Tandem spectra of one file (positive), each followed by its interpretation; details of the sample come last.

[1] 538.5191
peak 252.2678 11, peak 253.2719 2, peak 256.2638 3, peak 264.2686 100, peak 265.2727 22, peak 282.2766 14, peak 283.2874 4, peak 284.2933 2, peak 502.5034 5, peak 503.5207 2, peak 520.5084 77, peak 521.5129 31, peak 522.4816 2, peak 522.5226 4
Assigned ions: 520.5084 C34H66NO2+, 264.2686 C18H34N+, 252.2678 C17H34N+. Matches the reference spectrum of Cer 18:1;O2/16:0: C34H67NO3, ion [M+H]+. Class: ceramide. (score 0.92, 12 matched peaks). RT 13.9 min.

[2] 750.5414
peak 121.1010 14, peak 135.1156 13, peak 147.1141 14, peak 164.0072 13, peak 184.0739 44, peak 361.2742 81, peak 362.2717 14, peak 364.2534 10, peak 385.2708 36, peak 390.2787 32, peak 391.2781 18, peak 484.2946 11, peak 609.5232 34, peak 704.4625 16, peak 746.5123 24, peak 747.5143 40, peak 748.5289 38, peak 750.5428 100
The ion is C43H77NO7P+. Class: Glycerophospholipids. RT 14.5 min.

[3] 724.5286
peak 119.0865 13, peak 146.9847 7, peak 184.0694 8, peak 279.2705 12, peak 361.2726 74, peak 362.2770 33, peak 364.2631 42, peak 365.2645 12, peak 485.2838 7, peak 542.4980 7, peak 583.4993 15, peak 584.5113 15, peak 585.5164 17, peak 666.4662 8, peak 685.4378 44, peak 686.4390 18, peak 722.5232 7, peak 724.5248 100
Fragments: 364.2631 C25H34NO+, 361.2726 C23H37O3+, 146.9847 C4H4O4P+. The ion is C41H75NO7P+. Class: Glycerophospholipids. RT 14.5 min.

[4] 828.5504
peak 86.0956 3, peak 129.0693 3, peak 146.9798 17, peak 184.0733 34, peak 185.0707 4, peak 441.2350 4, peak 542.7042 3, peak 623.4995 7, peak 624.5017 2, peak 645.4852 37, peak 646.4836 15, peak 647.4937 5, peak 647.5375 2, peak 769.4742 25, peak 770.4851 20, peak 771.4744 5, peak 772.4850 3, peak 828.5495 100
Fragments: 772.4850 C42H72NNaO8P+, 769.4742 C43H71NaO8P+, 86.0956 C5H12N+. The ion is C46H80NNaO8P+. Class: Glycerophospholipids. RT 14.6 min.

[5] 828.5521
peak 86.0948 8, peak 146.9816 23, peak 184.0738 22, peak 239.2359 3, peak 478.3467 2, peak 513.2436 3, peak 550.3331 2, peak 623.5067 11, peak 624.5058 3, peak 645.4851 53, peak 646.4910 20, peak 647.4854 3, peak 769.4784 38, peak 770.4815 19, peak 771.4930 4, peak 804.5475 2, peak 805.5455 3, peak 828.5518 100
The ion is C46H80NNaO8P+. Class: Glycerophospholipids. RT 14.6 min.

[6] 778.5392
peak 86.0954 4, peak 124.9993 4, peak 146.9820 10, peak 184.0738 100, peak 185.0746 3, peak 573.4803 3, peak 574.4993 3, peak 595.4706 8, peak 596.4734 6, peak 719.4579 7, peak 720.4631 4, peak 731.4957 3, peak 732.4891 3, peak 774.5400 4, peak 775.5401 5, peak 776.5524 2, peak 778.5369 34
Lipid PC 36:6 (C44H76NO8P, [M+H]+); chains and positions are not fixed. RT 14.6 min.

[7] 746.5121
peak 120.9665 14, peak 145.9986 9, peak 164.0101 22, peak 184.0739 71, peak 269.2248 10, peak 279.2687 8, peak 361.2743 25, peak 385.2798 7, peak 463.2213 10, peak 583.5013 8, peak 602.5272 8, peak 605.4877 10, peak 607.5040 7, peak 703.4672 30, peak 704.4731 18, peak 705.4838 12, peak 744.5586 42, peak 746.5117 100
Assigned ions: 703.4672 C41H68O7P+, 361.2743 C23H37O3+, 184.0739 C5H15NO4P+. Tentative composition C43H73NO7P+. Class: Glycerophospholipids. RT 14.6 min.

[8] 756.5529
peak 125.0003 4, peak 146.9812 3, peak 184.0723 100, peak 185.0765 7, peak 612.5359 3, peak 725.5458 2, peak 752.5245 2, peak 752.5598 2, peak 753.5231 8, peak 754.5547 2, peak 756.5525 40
Likely formula C42H78NO8P ([M+H]+, ion C42H79NO8P+). Class: Glycerophospholipids. RT 14.7 min.

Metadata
Source: Mus musculus
Instrument: maXis
Preparation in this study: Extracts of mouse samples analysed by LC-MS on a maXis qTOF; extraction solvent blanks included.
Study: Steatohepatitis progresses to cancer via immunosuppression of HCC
